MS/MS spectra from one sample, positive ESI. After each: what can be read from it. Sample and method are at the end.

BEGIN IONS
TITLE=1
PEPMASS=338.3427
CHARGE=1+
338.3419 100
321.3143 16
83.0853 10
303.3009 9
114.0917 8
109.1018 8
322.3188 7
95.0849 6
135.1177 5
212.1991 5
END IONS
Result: Ion C22H44NO+, likely [M+H]+ of C22H43NO; structure open. Likely class: Fatty Acyls. Confidence 0.96. Retention 8.7 min.
Annotated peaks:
  m/z 338.3419 precursor
  m/z 321.3143 C22H41O+ (loss of NH3)
  m/z 212.1991 C13H26NO+
  m/z 114.0917 C6H12NO+
  m/z 109.1018 C8H13+
  m/z 95.0849 C7H11+
  m/z 83.0853 C6H11+

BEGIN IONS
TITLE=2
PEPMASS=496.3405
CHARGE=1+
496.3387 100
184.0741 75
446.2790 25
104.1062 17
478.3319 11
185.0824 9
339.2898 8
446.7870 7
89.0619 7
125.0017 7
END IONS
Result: Level 3: LPC 16:0 | C24H50NO7P | [M+H]+. Branching and the place of the chain on the backbone are not determined. Retention 5.8 min.
Annotated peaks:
  m/z 496.3387 precursor
  m/z 339.2898 C21H39O3+
  m/z 185.0824 C12H11NO+•
  m/z 184.0741 C5H15NO4P+
  m/z 104.1062 C5H14NO+

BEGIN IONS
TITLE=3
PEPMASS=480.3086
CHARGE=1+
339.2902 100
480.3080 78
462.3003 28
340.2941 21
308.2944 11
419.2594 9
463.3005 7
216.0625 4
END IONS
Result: Fragments are those of a lysophosphatidylethanolamine. Mass fits LPE 18:1, C23H46NO7P, as [M+H]+. The chain is known only by its carbons and double bonds. Retention 6.0 min.
Annotated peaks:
  m/z 480.3080 precursor
  m/z 339.2902 C21H39O3+
  m/z 308.2944 C20H38NO+
  m/z 216.0625 C5H15NO6P+

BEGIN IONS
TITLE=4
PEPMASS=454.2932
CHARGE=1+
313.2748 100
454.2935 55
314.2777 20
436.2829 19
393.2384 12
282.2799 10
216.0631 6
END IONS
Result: Lipid: LPE 16:0 (C21H44NO7P, [M+H]+). Retention 5.8 min.
Annotated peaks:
  m/z 454.2935 precursor
  m/z 436.2829 C21H43NO6P+ (loss of H2O)
  m/z 393.2384 C19H38O6P+ (loss of C2H7NO)
  m/z 313.2748 C19H37O3+
  m/z 282.2799 C18H36NO+
  m/z 216.0631 C5H15NO6P+

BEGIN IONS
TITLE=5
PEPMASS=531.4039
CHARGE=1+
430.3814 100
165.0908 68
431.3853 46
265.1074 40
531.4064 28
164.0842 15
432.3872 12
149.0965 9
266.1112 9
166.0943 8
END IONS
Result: Tentative: vitamin e succinate (C33H54O5, [M+H]+), Cc1c(C)c2c(c(C)c1OC(=O)CCC(=O)O)CCC(C)(CCCC(C)CCCC(C)CCCC(C)C)O2, or a close isomer. Chain, branch and double-bond positions are not determined. Retention 9.2 min.
Annotated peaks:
  m/z 531.4064 precursor
  m/z 430.3814 C29H50O2+•
  m/z 265.1074 C14H17O5+
  m/z 165.0908 C10H13O2+
  m/z 149.0965 C10H13O+

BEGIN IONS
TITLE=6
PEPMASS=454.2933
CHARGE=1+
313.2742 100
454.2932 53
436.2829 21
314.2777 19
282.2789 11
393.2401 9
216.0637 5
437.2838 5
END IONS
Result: Fragments are those of a lysophosphatidylethanolamine. Mass fits LPE 16:0, C21H44NO7P, as [M+H]+. Branching and the place of the chain on the backbone are not determined. Retention 5.8 min.
Annotated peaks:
  m/z 454.2932 precursor
  m/z 436.2829 C21H43NO6P+ (loss of H2O)
  m/z 393.2401 C19H38O6P+ (loss of C2H7NO)
  m/z 313.2742 C19H37O3+
  m/z 282.2789 C18H36NO+

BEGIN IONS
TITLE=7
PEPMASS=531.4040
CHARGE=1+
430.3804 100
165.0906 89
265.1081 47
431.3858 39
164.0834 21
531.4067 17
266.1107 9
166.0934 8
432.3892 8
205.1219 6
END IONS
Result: Level 3: C33H54O5 | [M+H]+ | vitamin e succinate or isomer | Cc1c(C)c2c(c(C)c1OC(=O)CCC(=O)O)CCC(C)(CCCC(C)CCCC(C)CCCC(C)C)O2 The spectrum does not place double bonds or branches. Retention 9.3 min.
Annotated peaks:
  m/z 531.4067 precursor
  m/z 430.3804 C29H50O2+•
  m/z 265.1081 C14H17O5+
  m/z 165.0906 C10H13O2+
  m/z 164.0834 C10H12O2+•

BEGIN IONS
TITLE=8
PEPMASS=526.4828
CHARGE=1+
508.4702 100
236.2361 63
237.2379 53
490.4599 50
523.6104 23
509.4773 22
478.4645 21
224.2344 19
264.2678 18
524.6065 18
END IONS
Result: Ion formula C32H64NO4+; adduct and structure open. Confidence 0.98. Retention 9.0 min.
Annotated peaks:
  m/z 508.4702 C32H62NO3+ (loss of H2O)
  m/z 490.4599 C32H60NO2+ (loss of 2 H2O)
  m/z 264.2678 C18H34N+
  m/z 236.2361 C16H30N+

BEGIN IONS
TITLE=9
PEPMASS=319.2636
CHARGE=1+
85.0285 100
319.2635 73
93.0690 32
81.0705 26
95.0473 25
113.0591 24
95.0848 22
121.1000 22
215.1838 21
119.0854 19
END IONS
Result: Ion formula C21H35O2+; adduct and structure open. Confidence 1.00. Retention 7.1 min.
Annotated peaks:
  m/z 319.2635 precursor
  m/z 121.1000 C9H13+
  m/z 119.0854 C9H11+
  m/z 113.0591 C6H9O2+
  m/z 95.0848 C7H11+
  m/z 93.0690 C7H9+
  m/z 85.0285 C4H5O2+
  m/z 81.0705 C6H9+
Chance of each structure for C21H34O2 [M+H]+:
  3alpha-hydroxy-5alpha-pregnan-20-one, CC(=O)C1CCC2C3CCC4CC(O)CCC4(C)C3CCC12C (0.24)
  5alpha-pregnan-20beta-ol-3-one, CC(O)C1CCC2C3CCC4CC(=O)CCC4(C)C3CCC12C (0.07)
  CCC1CCC2C3CC=C4CC(O)CCC4(C)C3C(O)CC12C (0.05)
  something else (0.64)

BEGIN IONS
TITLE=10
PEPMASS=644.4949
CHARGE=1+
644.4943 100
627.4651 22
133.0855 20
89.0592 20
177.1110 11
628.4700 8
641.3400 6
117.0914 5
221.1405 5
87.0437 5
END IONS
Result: Ion formula C32H70NO11+; adduct and structure open. Likely class: Organooxygen compounds. Confidence 0.98. Retention 6.6 min.
Annotated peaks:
  m/z 644.4943 precursor
  m/z 627.4651 C32H67O11+ (loss of NH3)
  m/z 221.1405 C13H19NO2+•
  m/z 177.1110 C8H17O4+
  m/z 133.0855 C6H13O3+
  m/z 117.0914 C6H13O2+
  m/z 89.0592 C4H9O2+
  m/z 87.0437 C4H7O2+

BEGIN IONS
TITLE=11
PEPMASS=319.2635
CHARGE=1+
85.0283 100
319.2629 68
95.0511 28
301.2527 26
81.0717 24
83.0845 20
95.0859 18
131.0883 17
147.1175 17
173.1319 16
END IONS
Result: Ion formula C21H35O2+; adduct and structure open. Confidence 0.99. Retention 7.1 min.
Annotated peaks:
  m/z 319.2629 precursor
  m/z 301.2527 C21H33O+ (loss of H2O)
  m/z 173.1319 C13H17+
  m/z 147.1175 C11H15+
  m/z 95.0859 C7H11+
  m/z 85.0283 C4H5O2+
  m/z 83.0845 C6H11+
Chance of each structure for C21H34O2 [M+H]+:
  3alpha-hydroxy-5alpha-pregnan-20-one, CC(=O)C1CCC2C3CCC4CC(O)CCC4(C)C3CCC12C (0.24)
  CC1CC(=O)CC2CCC3C(CCC4(C)C3CCC4(C)O)C12C (0.11)
  5alpha-pregnan-20beta-ol-3-one, CC(O)C1CCC2C3CCC4CC(=O)CCC4(C)C3CCC12C (0.09)
  CCC1(O)CCC2C3CCC4CCCC(=O)C4(C)C3CCC21C (0.05)
  something else (0.51)

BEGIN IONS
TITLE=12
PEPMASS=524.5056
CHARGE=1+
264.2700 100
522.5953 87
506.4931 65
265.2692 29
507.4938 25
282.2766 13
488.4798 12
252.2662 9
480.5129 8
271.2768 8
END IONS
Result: Head-group and chain ions give ceramide: Cer 18:1;O2/15:0, C33H65NO3, [M+H]+. Double-bond positions are not determined. Retention 9.6 min.
Annotated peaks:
  m/z 506.4931 C33H64NO2+ (loss of H2O)
  m/z 488.4798 C33H62NO+ (loss of 2 H2O)
  m/z 480.5129 C32H66NO+ (loss of CO2)

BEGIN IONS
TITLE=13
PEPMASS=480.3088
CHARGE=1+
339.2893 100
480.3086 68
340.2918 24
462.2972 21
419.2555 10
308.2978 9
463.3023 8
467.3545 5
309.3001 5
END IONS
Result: LPE 18:1, C23H46NO7P, [M+H]+; lysophosphatidylethanolamine by its class-specific fragments. The chain is known only by its carbons and double bonds. Retention 5.9 min.
Annotated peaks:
  m/z 480.3086 precursor
  m/z 462.2972 C23H45NO6P+ (loss of H2O)
  m/z 419.2555 C21H40O6P+ (loss of C2H7NO)
  m/z 339.2893 C21H39O3+

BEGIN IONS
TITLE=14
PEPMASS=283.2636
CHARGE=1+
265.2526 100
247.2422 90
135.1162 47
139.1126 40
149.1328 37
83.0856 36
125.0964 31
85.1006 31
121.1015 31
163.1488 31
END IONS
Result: Ion formula C18H35O2+; adduct and structure open. Confidence 1.00. Retention 6.5 min.
Annotated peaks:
  m/z 265.2526 C18H33O+ (loss of H2O)
  m/z 247.2422 C18H31+ (loss of 2 H2O)
  m/z 149.1328 C11H17+
  m/z 135.1162 C10H15+
  m/z 125.0964 C8H13O+
  m/z 121.1015 C9H13+
  m/z 85.1006 C6H13+
  m/z 83.0856 C6H11+

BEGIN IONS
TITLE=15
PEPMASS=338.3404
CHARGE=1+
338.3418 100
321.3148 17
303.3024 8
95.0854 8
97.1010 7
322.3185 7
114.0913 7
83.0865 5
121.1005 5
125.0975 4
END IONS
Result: Ion C22H44NO+, likely [M+H]+ of C22H43NO; structure open. Likely class: Fatty Acyls. Confidence 0.96. Retention 9.5 min.
Annotated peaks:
  m/z 338.3418 precursor
  m/z 321.3148 C22H41O+ (loss of NH3)
  m/z 303.3024 C22H39+ (loss of H2O + NH3)
  m/z 121.1005 C9H13+
  m/z 114.0913 C6H12NO+
  m/z 97.1010 C7H13+
  m/z 95.0854 C7H11+

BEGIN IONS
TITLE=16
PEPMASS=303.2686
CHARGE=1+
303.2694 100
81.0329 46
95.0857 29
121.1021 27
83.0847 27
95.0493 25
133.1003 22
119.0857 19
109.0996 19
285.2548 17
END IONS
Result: Ion formula C21H35O+; adduct and structure open. Confidence 1.00. Retention 7.3 min.
Annotated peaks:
  m/z 303.2694 precursor
  m/z 133.1003 C10H13+
  m/z 119.0857 C9H11+
  m/z 95.0857 C7H11+
  m/z 95.0493 C6H7O+
  m/z 83.0847 C6H11+
  m/z 81.0329 C5H5O+
Chance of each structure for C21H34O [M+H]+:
  2-[(8Z,11Z)-heptadeca-8,11-dienyl]furan, CCCCCC=CCC=CCCCCCCCc1ccco1 (0.11)
  something else (0.89)

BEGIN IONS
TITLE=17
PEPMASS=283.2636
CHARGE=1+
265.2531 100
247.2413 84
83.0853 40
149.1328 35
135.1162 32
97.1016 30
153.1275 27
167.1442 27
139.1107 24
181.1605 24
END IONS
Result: Ion formula C18H35O2+; adduct and structure open. Confidence 1.00. Retention 6.5 min.
Annotated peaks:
  m/z 265.2531 C18H33O+ (loss of H2O)
  m/z 247.2413 C18H31+ (loss of 2 H2O)
  m/z 153.1275 C10H17O+
  m/z 149.1328 C11H17+
  m/z 139.1107 C9H15O+
  m/z 135.1162 C10H15+
  m/z 97.1016 C7H13+
  m/z 83.0853 C6H11+

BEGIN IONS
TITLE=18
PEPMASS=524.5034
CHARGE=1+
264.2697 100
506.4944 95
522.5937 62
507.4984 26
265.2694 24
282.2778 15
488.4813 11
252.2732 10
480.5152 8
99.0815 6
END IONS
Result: ceramide; Cer 18:1;O2/15:0; C33H65NO3; [M+H]+. Retention 9.5 min.
Annotated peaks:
  m/z 506.4944 C33H64NO2+ (loss of H2O)
  m/z 488.4813 C33H62NO+ (loss of 2 H2O)
  m/z 480.5152 C32H66NO+ (loss of CO2)
  m/z 282.2778 C18H36NO+
  m/z 264.2697 C18H34N+

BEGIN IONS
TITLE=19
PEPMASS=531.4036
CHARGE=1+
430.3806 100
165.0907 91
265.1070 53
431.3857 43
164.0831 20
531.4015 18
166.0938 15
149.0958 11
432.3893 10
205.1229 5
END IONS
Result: Formula C33H54O5, ion [M+H]+. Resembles vitamin e succinate (Cc1c(C)c2c(c(C)c1OC(=O)CCC(=O)O)CCC(C)(CCCC(C)CCCC(C)CCCC(C)C)O2) but not peak for peak; possibly an isomer. The spectrum does not place double bonds or branches. Compound class: Lipids and lipid-like molecules > Prenol lipids. Retention 9.3 min.
Annotated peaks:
  m/z 531.4015 precursor
  m/z 430.3806 C29H50O2+•
  m/z 265.1070 C14H17O5+
  m/z 165.0907 C10H13O2+
  m/z 164.0831 C10H12O2+•
  m/z 149.0958 C10H13O+

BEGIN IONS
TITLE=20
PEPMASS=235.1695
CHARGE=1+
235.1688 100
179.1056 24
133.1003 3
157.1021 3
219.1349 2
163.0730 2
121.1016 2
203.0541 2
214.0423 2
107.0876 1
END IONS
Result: Ion C15H23O2+, likely [M+H]+ of C15H22O2; structure open. Confidence 0.96. Retention 5.9 min.
Annotated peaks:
  m/z 235.1688 precursor
  m/z 179.1056 C11H15O2+ (loss of C4H8)
  m/z 133.1003 C10H13+
  m/z 121.1016 C9H13+

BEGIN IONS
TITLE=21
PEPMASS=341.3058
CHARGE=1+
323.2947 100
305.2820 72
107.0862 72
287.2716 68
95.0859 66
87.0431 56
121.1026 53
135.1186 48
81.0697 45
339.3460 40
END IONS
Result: Ion formula C21H41O3+; adduct and structure open. Confidence 0.90. Retention 6.7 min.
Annotated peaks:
  m/z 323.2947 C21H39O2+ (loss of H2O)
  m/z 305.2820 C21H37O+ (loss of 2 H2O)
  m/z 287.2716 C21H35+ (loss of 3 H2O)
  m/z 107.0862 C8H11+
  m/z 95.0859 C7H11+
  m/z 87.0431 C4H7O2+
  m/z 81.0697 C6H9+

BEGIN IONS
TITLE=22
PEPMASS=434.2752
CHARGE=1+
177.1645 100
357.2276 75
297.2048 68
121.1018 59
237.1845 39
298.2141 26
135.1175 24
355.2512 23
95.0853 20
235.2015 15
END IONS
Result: Ion C21H40NO8+, likely [M+NH4]+ of C21H36O8; structure open. Likely class: Carboxylic acids and derivatives. Confidence 0.98. Retention 5.8 min.
Annotated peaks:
  m/z 357.2276 C19H33O6+ (loss of C2H7NO2)
  m/z 297.2048 C17H29O4+
  m/z 237.1845 C15H25O2+
  m/z 177.1645 C13H21+
  m/z 135.1175 C10H15+
  m/z 121.1018 C9H13+
  m/z 95.0853 C7H11+
Chance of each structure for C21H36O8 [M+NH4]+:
  [7-acetyloxy-4,4-bis(3-acetyloxypropyl)heptyl] acetate, CC(=O)OCCCC(CCCOC(C)=O)(CCCOC(C)=O)CCCOC(C)=O (0.08)
  [(2S,3S,4R)-2,3,4-triacetyloxytridecyl] acetate, CCCCCCCCCC(OC(C)=O)C(OC(C)=O)C(COC(C)=O)OC(C)=O (0.05)
  something else (0.87)

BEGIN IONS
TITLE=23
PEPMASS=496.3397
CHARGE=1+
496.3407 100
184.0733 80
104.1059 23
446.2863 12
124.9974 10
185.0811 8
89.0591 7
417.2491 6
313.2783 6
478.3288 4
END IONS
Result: LPC 16:0, C24H50NO7P, [M+H]+; lysophosphatidylcholine by its class-specific fragments. Retention 5.9 min.
Annotated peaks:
  m/z 496.3407 precursor
  m/z 478.3288 C24H49NO6P+ (loss of H2O)
  m/z 185.0811 C9H13O4+
  m/z 184.0733 C5H15NO4P+
  m/z 104.1059 C5H14NO+

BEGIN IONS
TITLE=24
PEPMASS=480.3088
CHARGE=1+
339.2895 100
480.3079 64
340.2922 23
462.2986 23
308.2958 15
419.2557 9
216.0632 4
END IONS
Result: Fragments are those of a lysophosphatidylethanolamine. Mass fits LPE 18:1, C23H46NO7P, as [M+H]+. The chain is known only by its carbons and double bonds. Retention 6.0 min.
Annotated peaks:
  m/z 480.3079 precursor
  m/z 462.2986 C23H45NO6P+ (loss of H2O)
  m/z 419.2557 C21H40O6P+ (loss of C2H7NO)
  m/z 339.2895 C21H39O3+
  m/z 308.2958 C20H38NO+
  m/z 216.0632 C5H15NO6P+

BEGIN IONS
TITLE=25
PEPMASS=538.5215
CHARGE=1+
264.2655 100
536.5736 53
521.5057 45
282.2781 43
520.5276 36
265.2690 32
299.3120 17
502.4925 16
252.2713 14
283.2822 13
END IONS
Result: [M+H]+ of Cer 18:1;O2/16:0, C34H67NO3 (rule-based lipid annotation). Retention 9.9 min.
Annotated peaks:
  m/z 282.2781 C18H36NO+

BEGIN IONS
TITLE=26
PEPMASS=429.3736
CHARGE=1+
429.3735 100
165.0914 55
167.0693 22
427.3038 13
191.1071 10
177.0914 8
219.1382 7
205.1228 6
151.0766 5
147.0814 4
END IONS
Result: Ion formula C29H49O2+; adduct and structure open. Confidence 0.94. Retention 9.3 min.
Annotated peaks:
  m/z 429.3735 precursor
  m/z 219.1382 C14H19O2+
  m/z 205.1228 C13H17O2+
  m/z 191.1071 C12H15O2+
  m/z 177.0914 C11H13O2+
  m/z 165.0914 C10H13O2+

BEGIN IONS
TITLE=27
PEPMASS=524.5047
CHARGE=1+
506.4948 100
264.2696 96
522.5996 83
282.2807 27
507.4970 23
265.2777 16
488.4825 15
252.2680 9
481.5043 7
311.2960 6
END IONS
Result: Cer 18:1;O2/15:0, C33H65NO3, [M+H]+; ceramide by its class-specific fragments. Double-bond positions are not determined. Retention 9.6 min.
Annotated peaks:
  m/z 506.4948 C33H64NO2+ (loss of H2O)
  m/z 488.4825 C33H62NO+ (loss of 2 H2O)
  m/z 264.2696 C18H34N+
  m/z 252.2680 C17H34N+

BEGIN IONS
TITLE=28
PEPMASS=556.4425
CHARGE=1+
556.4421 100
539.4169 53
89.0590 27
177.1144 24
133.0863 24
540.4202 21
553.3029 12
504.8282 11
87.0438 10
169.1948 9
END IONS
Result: Ion formula C28H62NO9+; adduct and structure open. Confidence 1.00. Retention 6.6 min.
Annotated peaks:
  m/z 556.4421 precursor
  m/z 539.4169 C28H59O9+ (loss of NH3)
  m/z 177.1144 C11H15NO+•
  m/z 169.1948 C12H25+
  m/z 133.0863 C6H13O3+
  m/z 89.0590 C4H9O2+
  m/z 87.0438 C4H7O2+

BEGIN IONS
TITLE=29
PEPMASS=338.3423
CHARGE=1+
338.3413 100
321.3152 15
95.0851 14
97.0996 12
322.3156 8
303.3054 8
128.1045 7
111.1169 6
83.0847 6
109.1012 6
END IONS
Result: Ion C22H44NO+, likely [M+H]+ of C22H43NO; structure open. Likely class: Fatty Acyls. Confidence 0.94. Retention 8.7 min.
Annotated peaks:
  m/z 338.3413 precursor
  m/z 321.3152 C22H41O+ (loss of NH3)
  m/z 303.3054 C22H39+ (loss of H2O + NH3)
  m/z 111.1169 C8H15+
  m/z 109.1012 C8H13+
  m/z 95.0851 C7H11+
  m/z 83.0847 C6H11+

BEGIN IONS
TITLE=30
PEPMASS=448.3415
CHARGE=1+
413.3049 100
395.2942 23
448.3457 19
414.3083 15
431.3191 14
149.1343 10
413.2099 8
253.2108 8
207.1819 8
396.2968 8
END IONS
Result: Ion formula C27H46NO4+; adduct and structure open. Likely class: Steroids and steroid derivatives. Confidence 0.96. Retention 6.1 min.
Annotated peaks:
  m/z 448.3457 precursor
  m/z 413.3049 C27H41O3+ (loss of H2O + NH3)
  m/z 395.2942 C27H39O2+ (loss of 2 H2O + NH3)

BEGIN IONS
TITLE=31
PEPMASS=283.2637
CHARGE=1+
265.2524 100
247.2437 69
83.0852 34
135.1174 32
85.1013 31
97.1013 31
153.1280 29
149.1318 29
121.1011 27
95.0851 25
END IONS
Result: Ion formula C18H35O2+; adduct and structure open. Confidence 1.00. Retention 6.5 min.
Annotated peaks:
  m/z 265.2524 C18H33O+ (loss of H2O)
  m/z 153.1280 C10H17O+
  m/z 149.1318 C11H17+
  m/z 135.1174 C10H15+
  m/z 121.1011 C9H13+
  m/z 97.1013 C7H13+
  m/z 95.0851 C7H11+
  m/z 85.1013 C6H13+
  m/z 83.0852 C6H11+

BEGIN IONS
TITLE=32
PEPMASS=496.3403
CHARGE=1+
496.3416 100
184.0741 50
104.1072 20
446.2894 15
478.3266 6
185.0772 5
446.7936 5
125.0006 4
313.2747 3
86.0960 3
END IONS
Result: Level 3: LPC 16:0 | C24H50NO7P | [M+H]+. Branching and the place of the chain on the backbone are not determined. Retention 5.9 min.
Annotated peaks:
  m/z 496.3416 precursor
  m/z 478.3266 C24H49NO6P+ (loss of H2O)
  m/z 313.2747 C19H37O3+
  m/z 184.0741 C5H15NO4P+
  m/z 104.1072 C5H14NO+
  m/z 86.0960 C5H12N+

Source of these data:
Sample origin: Homo sapiens
MS platform: maXis
Preparation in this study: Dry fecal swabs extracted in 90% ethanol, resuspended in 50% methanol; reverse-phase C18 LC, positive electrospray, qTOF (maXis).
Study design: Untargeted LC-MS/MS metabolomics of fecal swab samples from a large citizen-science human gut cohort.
Material: feces
Extract: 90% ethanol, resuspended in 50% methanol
Project: AmericanGut3K dataset
Accession: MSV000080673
